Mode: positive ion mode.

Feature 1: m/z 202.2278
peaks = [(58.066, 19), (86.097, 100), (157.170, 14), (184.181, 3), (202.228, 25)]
Ion formula C11H28N3+; adduct and structure open. Class: Organonitrogen compounds. Confidence 1.00. tR 149 s.
Peak assignments: 58.066 C3H8N+ | 86.097 C5H12N+ | 157.170 C9H21N2+ | 202.228 C11H28N3+ precursor
Chance of each structure for C11H27N3 [M+H]+: 51% 2,6,10-Trimethyl-2,6,10-triazaundecane, CN(C)CCCN(C)CCCN(C)C | 49% not listed

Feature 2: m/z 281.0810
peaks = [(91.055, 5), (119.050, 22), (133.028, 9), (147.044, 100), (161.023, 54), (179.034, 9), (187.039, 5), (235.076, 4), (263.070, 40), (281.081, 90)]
Ion formula C17H13O4+; adduct and structure open. Class: Linear 1,3-diarylpropanoids. Confidence 1.00. tR 150 s.
Peak assignments: 91.055 C7H7+ | 119.050 C8H7O+ | 133.028 C8H5O2+ | 147.044 C9H7O2+ | 161.023 C9H5O3+ | 179.034 C9H7O4+ | 187.039 C11H7O3+ | 235.076 C16H11O2+ | 263.070 C17H11O3+ | 281.081 C17H13O4+ precursor

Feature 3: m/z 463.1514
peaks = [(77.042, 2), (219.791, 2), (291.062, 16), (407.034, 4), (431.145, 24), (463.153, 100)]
Not annotated. tR 150 s.

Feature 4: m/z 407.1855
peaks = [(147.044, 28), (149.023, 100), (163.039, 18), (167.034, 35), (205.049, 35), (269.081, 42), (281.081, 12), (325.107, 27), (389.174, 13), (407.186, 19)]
Ion formula C25H27O5+; adduct and structure open. Confidence 1.00. tR 150 s.
Peak assignments: 147.044 C9H7O2+ | 149.023 C8H5O3+ | 163.039 C9H7O3+ | 167.034 C8H7O4+ | 205.049 C11H9O4+ | 269.081 C16H13O4+ | 325.107 C19H17O5+ | 407.186 C25H27O5+ precursor

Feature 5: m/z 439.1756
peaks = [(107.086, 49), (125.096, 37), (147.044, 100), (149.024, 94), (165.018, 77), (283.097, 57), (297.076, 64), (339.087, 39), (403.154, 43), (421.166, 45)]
Ion formula C25H27O7+; adduct and structure open. Confidence 0.99. tR 150 s.
Peak assignments: 107.086 C8H11+ | 125.096 C8H13O+ | 147.044 C9H7O2+ | 149.024 C8H5O3+ | 165.018 C8H5O4+ | 283.097 C17H15O4+ | 297.076 C17H13O5+ | 339.087 C19H15O6+ | 403.154 C25H23O5+ | 421.166 C25H25O6+

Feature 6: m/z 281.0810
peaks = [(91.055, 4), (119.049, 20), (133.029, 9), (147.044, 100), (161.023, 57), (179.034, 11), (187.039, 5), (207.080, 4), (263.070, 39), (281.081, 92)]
Ion formula C17H13O4+; adduct and structure open. Class: Linear 1,3-diarylpropanoids. Confidence 1.00. tR 152 s.
Peak assignments: 91.055 C7H7+ | 119.049 C8H7O+ | 133.029 C8H5O2+ | 147.044 C9H7O2+ | 161.023 C9H5O3+ | 179.034 C9H7O4+ | 187.039 C11H7O3+ | 263.070 C17H11O3+ | 281.081 C17H13O4+ precursor

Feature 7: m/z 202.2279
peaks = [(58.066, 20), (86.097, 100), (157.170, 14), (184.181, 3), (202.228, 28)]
Ion formula C11H28N3+; adduct and structure open. Class: Organonitrogen compounds. Confidence 1.00. tR 152 s.
Peak assignments: 58.066 C3H8N+ | 86.097 C5H12N+ | 157.170 C9H21N2+ | 202.228 C11H28N3+ precursor
Chance of each structure for C11H27N3 [M+H]+: 51% 2,6,10-Trimethyl-2,6,10-triazaundecane, CN(C)CCCN(C)CCCN(C)C | 49% not listed

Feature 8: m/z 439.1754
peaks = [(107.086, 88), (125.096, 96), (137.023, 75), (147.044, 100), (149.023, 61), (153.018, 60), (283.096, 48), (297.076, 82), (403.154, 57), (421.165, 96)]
Ion C25H27O7+, likely [M+H]+ of C25H26O7; structure open. Confidence 0.94. tR 153 s.
Peak assignments: 107.086 C8H11+ | 125.096 C8H13O+ | 137.023 C7H5O3+ | 147.044 C9H7O2+ | 149.023 C8H5O3+ | 153.018 C7H5O4+ | 283.096 C17H15O4+ | 297.076 C17H13O5+ | 421.165 C25H25O6+

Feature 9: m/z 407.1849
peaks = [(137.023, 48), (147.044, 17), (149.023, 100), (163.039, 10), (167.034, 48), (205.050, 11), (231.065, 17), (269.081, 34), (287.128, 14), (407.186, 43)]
Ion formula C25H27O5+; adduct and structure open. Confidence 1.00. tR 153 s.
Peak assignments: 137.023 C7H5O3+ | 147.044 C9H7O2+ | 149.023 C8H5O3+ | 163.039 C9H7O3+ | 167.034 C8H7O4+ | 205.050 C11H9O4+ | 269.081 C16H13O4+ | 287.128 C17H19O4+ | 407.186 C25H27O5+ precursor

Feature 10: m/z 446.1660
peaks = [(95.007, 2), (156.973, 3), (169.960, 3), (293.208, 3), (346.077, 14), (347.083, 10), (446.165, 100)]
No annotation. tR 153 s.

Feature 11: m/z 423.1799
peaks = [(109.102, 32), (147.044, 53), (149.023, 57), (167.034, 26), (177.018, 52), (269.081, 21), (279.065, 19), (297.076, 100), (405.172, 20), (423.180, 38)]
Ion formula C25H27O6+; adduct and structure open. Confidence 0.98. tR 153 s.
Peak assignments: 109.102 C8H13+ | 147.044 C9H7O2+ | 149.023 C8H5O3+ | 167.034 C8H7O4+ | 177.018 C9H5O4+ | 269.081 C16H13O4+ | 279.065 C17H11O4+ | 297.076 C17H13O5+ | 405.172 C25H25O5+ | 423.180 C25H27O6+ precursor

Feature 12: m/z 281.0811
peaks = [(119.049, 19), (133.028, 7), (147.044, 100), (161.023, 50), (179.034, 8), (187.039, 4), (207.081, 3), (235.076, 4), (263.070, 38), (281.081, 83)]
Ion formula C17H13O4+; adduct and structure open. Class: Linear 1,3-diarylpropanoids. Confidence 1.00. tR 154 s.
Peak assignments: 119.049 C8H7O+ | 133.028 C8H5O2+ | 147.044 C9H7O2+ | 161.023 C9H5O3+ | 179.034 C9H7O4+ | 263.070 C17H11O3+ | 281.081 C17H13O4+ precursor

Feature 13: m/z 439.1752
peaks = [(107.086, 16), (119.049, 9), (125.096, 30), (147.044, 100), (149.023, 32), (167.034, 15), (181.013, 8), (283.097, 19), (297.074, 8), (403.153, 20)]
Ion C25H27O7+, likely [M+H]+ of C25H26O7; structure open. Confidence 0.93. tR 155 s.
Peak assignments: 107.086 C8H11+ | 119.049 C8H7O+ | 125.096 C8H13O+ | 147.044 C9H7O2+ | 149.023 C8H5O3+ | 167.034 C8H7O4+ | 181.013 C8H5O5+ | 283.097 C17H15O4+

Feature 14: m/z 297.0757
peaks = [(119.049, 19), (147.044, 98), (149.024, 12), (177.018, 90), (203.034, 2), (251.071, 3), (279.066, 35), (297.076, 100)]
Ion formula C17H13O5+; adduct and structure open. Confidence 1.00. tR 155 s.
Peak assignments: 119.049 C8H7O+ | 147.044 C9H7O2+ | 149.024 C8H5O3+ | 177.018 C9H5O4+ | 279.066 C17H11O4+ | 297.076 C17H13O5+ precursor

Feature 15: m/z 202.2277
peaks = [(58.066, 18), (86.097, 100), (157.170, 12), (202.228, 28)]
Ion formula C11H28N3+; adduct and structure open. Class: Organonitrogen compounds. Confidence 1.00. tR 156 s.
Peak assignments: 58.066 C3H8N+ | 86.097 C5H12N+ | 157.170 C9H21N2+ | 202.228 C11H28N3+ precursor
Chance of each structure for C11H27N3 [M+H]+: 51% 2,6,10-Trimethyl-2,6,10-triazaundecane, CN(C)CCCN(C)CCCN(C)C | 49% not listed

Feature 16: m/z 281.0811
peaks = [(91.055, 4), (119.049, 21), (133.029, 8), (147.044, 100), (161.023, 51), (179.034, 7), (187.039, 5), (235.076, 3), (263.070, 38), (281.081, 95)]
Ion formula C17H13O4+; adduct and structure open. Class: Linear 1,3-diarylpropanoids. Confidence 1.00. tR 157 s.
Peak assignments: 119.049 C8H7O+ | 133.029 C8H5O2+ | 147.044 C9H7O2+ | 161.023 C9H5O3+ | 179.034 C9H7O4+ | 187.039 C11H7O3+ | 263.070 C17H11O3+ | 281.081 C17H13O4+ precursor

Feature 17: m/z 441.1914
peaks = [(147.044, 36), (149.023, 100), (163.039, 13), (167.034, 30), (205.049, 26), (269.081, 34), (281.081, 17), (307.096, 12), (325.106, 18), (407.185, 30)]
Ion C25H29O7+, likely [M+H]+ of C25H28O7; structure open. Confidence 0.92. tR 158 s.
Peak assignments: 147.044 C9H7O2+ | 149.023 C8H5O3+ | 163.039 C9H7O3+ | 167.034 C8H7O4+ | 205.049 C11H9O4+ | 269.081 C16H13O4+ | 307.096 C19H15O4+

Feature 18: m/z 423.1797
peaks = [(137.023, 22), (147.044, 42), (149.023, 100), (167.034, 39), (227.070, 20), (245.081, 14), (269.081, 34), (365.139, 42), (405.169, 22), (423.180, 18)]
Ion formula C25H27O6+; adduct and structure open. Possibly formed in the source. Confidence 1.00. tR 158 s.
Peak assignments: 137.023 C7H5O3+ | 147.044 C9H7O2+ | 149.023 C8H5O3+ | 167.034 C8H7O4+ | 227.070 C14H11O3+ | 365.139 C22H21O5+ | 423.180 C25H27O6+ precursor

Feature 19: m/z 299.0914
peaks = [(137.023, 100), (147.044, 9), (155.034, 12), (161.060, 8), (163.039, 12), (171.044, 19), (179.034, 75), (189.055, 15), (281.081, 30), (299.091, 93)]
Ion C17H15O5+, likely [M+H]+ of C17H14O5; structure open. Confidence 0.74. tR 158 s.
Peak assignments: 137.023 C7H5O3+ | 147.044 C9H7O2+ | 155.034 C7H7O4+ | 161.060 C10H9O2+ | 163.039 C9H7O3+ | 171.044 C11H7O2+ | 179.034 C9H7O4+ | 189.055 C11H9O3+ | 281.081 C17H13O4+ | 299.091 C17H15O5+ precursor

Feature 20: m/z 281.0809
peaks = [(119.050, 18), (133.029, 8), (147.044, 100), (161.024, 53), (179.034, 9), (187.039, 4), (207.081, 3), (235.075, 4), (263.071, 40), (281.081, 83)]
Ion formula C17H13O4+; adduct and structure open. Class: Linear 1,3-diarylpropanoids. Confidence 1.00. tR 159 s.
Peak assignments: 119.050 C8H7O+ | 133.029 C8H5O2+ | 147.044 C9H7O2+ | 161.024 C9H5O3+ | 179.034 C9H7O4+ | 263.071 C17H11O3+ | 281.081 C17H13O4+ precursor

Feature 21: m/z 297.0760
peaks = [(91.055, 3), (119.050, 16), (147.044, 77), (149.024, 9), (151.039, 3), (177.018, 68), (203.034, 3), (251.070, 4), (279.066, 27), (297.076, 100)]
Ion formula C17H13O5+; adduct and structure open. Confidence 1.00. tR 159 s.
Peak assignments: 119.050 C8H7O+ | 147.044 C9H7O2+ | 149.024 C8H5O3+ | 151.039 C8H7O3+ | 177.018 C9H5O4+ | 251.070 C16H11O3+ | 279.066 C17H11O4+ | 297.076 C17H13O5+ precursor

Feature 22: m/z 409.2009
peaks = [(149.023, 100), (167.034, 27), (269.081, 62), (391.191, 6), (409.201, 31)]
Ion C25H29O5+, likely [M+H]+ of C25H28O5; structure open. Confidence 0.95. tR 160 s.
Peak assignments: 149.023 C8H5O3+ | 167.034 C8H7O4+ | 269.081 C16H13O4+ | 391.191 C25H27O4+ | 409.201 C25H29O5+ precursor

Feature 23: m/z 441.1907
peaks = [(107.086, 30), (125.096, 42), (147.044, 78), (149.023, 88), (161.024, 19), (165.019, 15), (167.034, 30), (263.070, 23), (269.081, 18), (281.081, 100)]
Ion formula C25H29O7+; adduct and structure open. Confidence 0.99. tR 160 s.
Peak assignments: 107.086 C8H11+ | 125.096 C8H13O+ | 147.044 C9H7O2+ | 149.023 C8H5O3+ | 161.024 C9H5O3+ | 165.019 C8H5O4+ | 167.034 C8H7O4+ | 263.070 C17H11O3+ | 269.081 C16H13O4+ | 281.081 C17H13O4+

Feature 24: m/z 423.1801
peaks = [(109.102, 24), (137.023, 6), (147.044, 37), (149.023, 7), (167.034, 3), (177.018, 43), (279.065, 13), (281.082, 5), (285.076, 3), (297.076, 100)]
Ion formula C25H27O6+; adduct and structure open. Possibly formed in the source. Confidence 0.98. tR 160 s.
Peak assignments: 109.102 C8H13+ | 137.023 C7H5O3+ | 147.044 C9H7O2+ | 149.023 C8H5O3+ | 177.018 C9H5O4+ | 281.082 C17H13O4+ | 297.076 C17H13O5+

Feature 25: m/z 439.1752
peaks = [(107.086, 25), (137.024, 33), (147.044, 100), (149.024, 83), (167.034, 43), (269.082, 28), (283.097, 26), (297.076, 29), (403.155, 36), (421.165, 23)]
Ion C25H27O7+, likely [M+H]+ of C25H26O7; structure open. Confidence 0.93. tR 161 s.
Peak assignments: 107.086 C8H11+ | 137.024 C7H5O3+ | 147.044 C9H7O2+ | 149.024 C8H5O3+ | 167.034 C8H7O4+ | 269.082 C16H13O4+ | 283.097 C17H15O4+ | 297.076 C17H13O5+ | 403.155 C25H23O5+ | 421.165 C25H25O6+

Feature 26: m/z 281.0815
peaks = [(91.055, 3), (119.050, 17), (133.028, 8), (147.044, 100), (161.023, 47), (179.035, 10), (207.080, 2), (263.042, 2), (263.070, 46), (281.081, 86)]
Ion C17H13O4+, likely [M+H]+ of C17H12O4; structure open. Class: Linear 1,3-diarylpropanoids. Confidence 0.99. tR 161 s.
Peak assignments: 119.050 C8H7O+ | 133.028 C8H5O2+ | 147.044 C9H7O2+ | 161.023 C9H5O3+ | 179.035 C9H7O4+ | 281.081 C17H13O4+ precursor
Chance of each structure for C17H12O4 [M+H]+: 9% O=C(C=Cc1ccc(O)cc1)c1ccc2occc2c1O | 6% Furano(2'',3'',7,6)-4'-hydroxyflavanone, O=C1CC(c2ccc(O)cc2)Oc2cc3occc3cc21 | 85% not listed

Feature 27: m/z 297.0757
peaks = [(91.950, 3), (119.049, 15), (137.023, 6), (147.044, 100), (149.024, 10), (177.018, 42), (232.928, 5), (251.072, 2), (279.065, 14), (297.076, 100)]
Ion C17H13O5+, likely [M+H]+ of C17H12O5; structure open. Confidence 0.95. tR 162 s.
Peak assignments: 119.049 C8H7O+ | 137.023 C7H5O3+ | 147.044 C9H7O2+ | 149.024 C8H5O3+ | 177.018 C9H5O4+ | 279.065 C17H11O4+ | 297.076 C17H13O5+ precursor
Chance of each structure for C17H12O5 [M+H]+: 14% O=C1CC(c2ccc(O)cc2)Oc2cc3occc3c(O)c21 | 4% O=C1CC(c2ccc(O)cc2)Oc2c1cc(O)c1occc21 (in silico) | 82% not listed

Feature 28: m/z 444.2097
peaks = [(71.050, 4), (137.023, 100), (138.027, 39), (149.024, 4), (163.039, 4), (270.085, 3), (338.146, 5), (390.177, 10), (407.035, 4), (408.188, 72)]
Not annotated. tR 162 s.

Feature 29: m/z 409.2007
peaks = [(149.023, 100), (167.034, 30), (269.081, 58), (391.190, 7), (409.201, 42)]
Ion C25H29O5+, likely [M+H]+ of C25H28O5; structure open. Confidence 0.95. tR 162 s.
Peak assignments: 149.023 C8H5O3+ | 167.034 C8H7O4+ | 269.081 C16H13O4+ | 391.190 C25H27O4+ | 409.201 C25H29O5+ precursor

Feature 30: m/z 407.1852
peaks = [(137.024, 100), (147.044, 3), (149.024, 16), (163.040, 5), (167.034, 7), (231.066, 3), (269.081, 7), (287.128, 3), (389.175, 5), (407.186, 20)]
Ion formula C25H27O5+; adduct and structure open. Confidence 0.99. tR 163 s.
Peak assignments: 137.024 C7H5O3+ | 149.024 C8H5O3+ | 163.040 C9H7O3+ | 167.034 C8H7O4+ | 269.081 C16H13O4+ | 389.175 C25H25O4+ | 407.186 C25H27O5+ precursor

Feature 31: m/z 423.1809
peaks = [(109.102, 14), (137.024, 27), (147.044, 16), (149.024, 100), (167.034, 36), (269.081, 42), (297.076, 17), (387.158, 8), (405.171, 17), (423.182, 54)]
Ion formula C25H27O6+; adduct and structure open. Possibly formed in the source. Confidence 1.00. tR 163 s.
Peak assignments: 109.102 C8H13+ | 137.024 C7H5O3+ | 147.044 C9H7O2+ | 149.024 C8H5O3+ | 167.034 C8H7O4+ | 269.081 C16H13O4+ | 297.076 C17H13O5+ | 405.171 C25H25O5+ | 423.182 C25H27O6+ precursor

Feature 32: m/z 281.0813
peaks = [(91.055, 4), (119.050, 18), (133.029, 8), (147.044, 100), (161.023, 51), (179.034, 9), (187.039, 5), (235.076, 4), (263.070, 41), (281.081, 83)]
Ion formula C17H13O4+; adduct and structure open. Class: Linear 1,3-diarylpropanoids. Confidence 1.00. tR 164 s.
Peak assignments: 91.055 C7H7+ | 119.050 C8H7O+ | 133.029 C8H5O2+ | 147.044 C9H7O2+ | 161.023 C9H5O3+ | 179.034 C9H7O4+ | 187.039 C11H7O3+ | 263.070 C17H11O3+ | 281.081 C17H13O4+ precursor

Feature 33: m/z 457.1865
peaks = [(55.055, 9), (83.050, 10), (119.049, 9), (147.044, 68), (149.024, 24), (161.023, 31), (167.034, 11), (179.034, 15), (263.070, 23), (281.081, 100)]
Ion C25H29O8+, likely [M+H]+ of C25H28O8; structure open. Confidence 0.92. tR 164 s.
Peak assignments: 55.055 C4H7+ | 83.050 C5H7O+ | 119.049 C8H7O+ | 147.044 C9H7O2+ | 149.024 C8H5O3+ | 161.023 C9H5O3+ | 167.034 C8H7O4+ | 179.034 C9H7O4+ | 281.081 C17H13O4+

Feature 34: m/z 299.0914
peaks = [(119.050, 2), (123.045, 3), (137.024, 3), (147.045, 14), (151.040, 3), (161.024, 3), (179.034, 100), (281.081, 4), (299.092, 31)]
Ion formula C17H15O5+; adduct and structure open. Confidence 1.00. tR 164 s.
Peak assignments: 147.045 C9H7O2+ | 179.034 C9H7O4+ | 281.081 C17H13O4+ | 299.092 C17H15O5+ precursor

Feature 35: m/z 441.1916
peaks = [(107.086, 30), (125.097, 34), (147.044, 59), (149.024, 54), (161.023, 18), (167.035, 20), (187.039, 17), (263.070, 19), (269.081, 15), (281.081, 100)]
Ion formula C25H29O7+; adduct and structure open. Confidence 0.99. tR 165 s.
Peak assignments: 107.086 C8H11+ | 125.097 C8H13O+ | 147.044 C9H7O2+ | 149.024 C8H5O3+ | 161.023 C9H5O3+ | 167.035 C8H7O4+ | 187.039 C11H7O3+ | 269.081 C16H13O4+ | 281.081 C17H13O4+

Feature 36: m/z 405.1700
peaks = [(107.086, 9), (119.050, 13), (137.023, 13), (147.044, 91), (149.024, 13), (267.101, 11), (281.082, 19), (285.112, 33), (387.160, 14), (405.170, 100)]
Ion formula C25H25O5+; adduct and structure open. Confidence 0.92. tR 165 s.
Peak assignments: 107.086 C8H11+ | 119.050 C8H7O+ | 137.023 C7H5O3+ | 147.044 C9H7O2+ | 149.024 C8H5O3+ | 281.082 C17H13O4+ | 285.112 C17H17O4+ | 387.160 C25H23O4+ | 405.170 C25H25O5+ precursor

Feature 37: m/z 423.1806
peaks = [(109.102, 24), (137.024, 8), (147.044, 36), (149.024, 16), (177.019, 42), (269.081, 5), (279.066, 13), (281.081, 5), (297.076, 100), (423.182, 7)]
Ion formula C25H27O6+; adduct and structure open. Confidence 0.98. tR 166 s.
Peak assignments: 109.102 C8H13+ | 137.024 C7H5O3+ | 147.044 C9H7O2+ | 149.024 C8H5O3+ | 177.019 C9H5O4+ | 269.081 C16H13O4+ | 279.066 C17H11O4+ | 281.081 C17H13O4+ | 297.076 C17H13O5+ | 423.182 C25H27O6+ precursor

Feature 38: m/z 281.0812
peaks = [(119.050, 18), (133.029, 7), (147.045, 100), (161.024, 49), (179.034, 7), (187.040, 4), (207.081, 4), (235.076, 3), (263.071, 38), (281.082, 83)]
Ion formula C17H13O4+; adduct and structure open. Class: Linear 1,3-diarylpropanoids. Confidence 1.00. tR 166 s.
Peak assignments: 119.050 C8H7O+ | 133.029 C8H5O2+ | 147.045 C9H7O2+ | 161.024 C9H5O3+ | 179.034 C9H7O4+ | 187.040 C11H7O3+ | 263.071 C17H11O3+ | 281.082 C17H13O4+ precursor

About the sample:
Organism: Baliospermum solanifolium
Instrument: Q Exactive
Preparation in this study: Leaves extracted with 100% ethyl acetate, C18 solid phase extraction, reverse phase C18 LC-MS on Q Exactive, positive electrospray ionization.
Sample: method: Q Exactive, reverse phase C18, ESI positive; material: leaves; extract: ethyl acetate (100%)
Title: sdiv ecometabolomics toydataset
MassIVE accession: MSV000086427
